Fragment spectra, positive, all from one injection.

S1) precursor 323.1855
323.183; 66 <C18H27O5+ precursor>
305.175; 73 <C18H25O4+ (H2O lost)>
215.082; 98
167.107; 1000 <C10H15O2+>
149.096; 80 <C10H13O+>
125.060; 46 <C7H9O2+>
121.101; 319
99.044; 85 <C5H7O2+>
93.070; 134 <C7H9+>
81.070; 45 <C6H9+>
Best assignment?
Ion formula C18H27O5+; adduct and structure open. (p = 0.99). Retention time: 6.9 min.

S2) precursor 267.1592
267.159; 207 <C15H23O4+ precursor>
249.149; 388 <C15H21O3+ (H2O lost)>
231.138; 201 <C15H19O2+ (2 H2O lost)>
221.154; 181 <C14H21O2+ (CH2O2 lost)>
207.138; 279 <C13H19O2+ (C2H4O2 lost)>
189.127; 376 <C13H17O+ (C2H6O3 lost)>
161.133; 137 <C12H17+>
147.080; 120 <C10H11O+>
109.101; 1000 <C8H13+>
99.044; 283 <C5H7O2+>
Annotation?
Ion formula C15H23O4+; adduct and structure open. (p = 1.00). Retention time: 6.8 min.

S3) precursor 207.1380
207.138; 1000 <C13H19O2+ precursor>
189.127; 541 <C13H17O+ (H2O lost)>
165.127; 489 <C11H17O+ (C2H2O lost)>
151.075; 234 <C9H11O2+ (C4H8 lost)>
149.096; 931 <C10H13O+ (C3H6O lost)>
147.117; 764 <C11H15+ (C2H4O2 lost)>
119.086; 348 <C9H11+ (C4H8O2 lost)>
109.065; 330 <C7H9O+ (C6H10O lost)>
107.086; 669 <C8H11+>
95.049; 329 <C6H7O+>
What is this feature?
Ion formula C13H19O2+; adduct and structure open. (p = 1.00). Retention time: 6.8 min.

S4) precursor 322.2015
322.202; 1000 <C18H28NO4+ precursor>
273.124; 52
222.149; 280 <C13H20NO2+>
202.122; 25 <C13H16NO+>
156.033; 61
122.096; 194 <C8H12N+>
118.123; 25 <C6H16NO+>
93.070; 38 <C7H9+>
86.097; 22 <C5H12N+>
83.049; 65 <C5H7O+>
Best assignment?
Ion formula C18H28NO4+; adduct and structure open. (p = 1.00). Retention time: 6.8 min.

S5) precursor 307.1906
307.191; 161 <C18H27O4+ precursor>
289.180; 126 <C18H25O3+ (H2O lost)>
207.138; 107 <C13H19O2+>
189.127; 91 <C13H17O+>
151.075; 244 <C9H11O2+>
137.060; 69 <C8H9O2+>
123.080; 75 <C8H11O+>
109.101; 1000 <C8H13+>
109.065; 155 <C7H9O+>
81.070; 70 <C6H9+>
What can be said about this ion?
Ion formula C18H27O4+; adduct and structure open. (p = 0.99). Retention time: 6.8 min.

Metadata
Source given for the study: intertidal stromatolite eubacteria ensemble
Instrument: Q Exactive
Sample: material: pool water (dissolved organic matter); site: S10; method: C18 reverse phase, positive ESI, Q Exactive; setting: stromatolite barrage pool
Title: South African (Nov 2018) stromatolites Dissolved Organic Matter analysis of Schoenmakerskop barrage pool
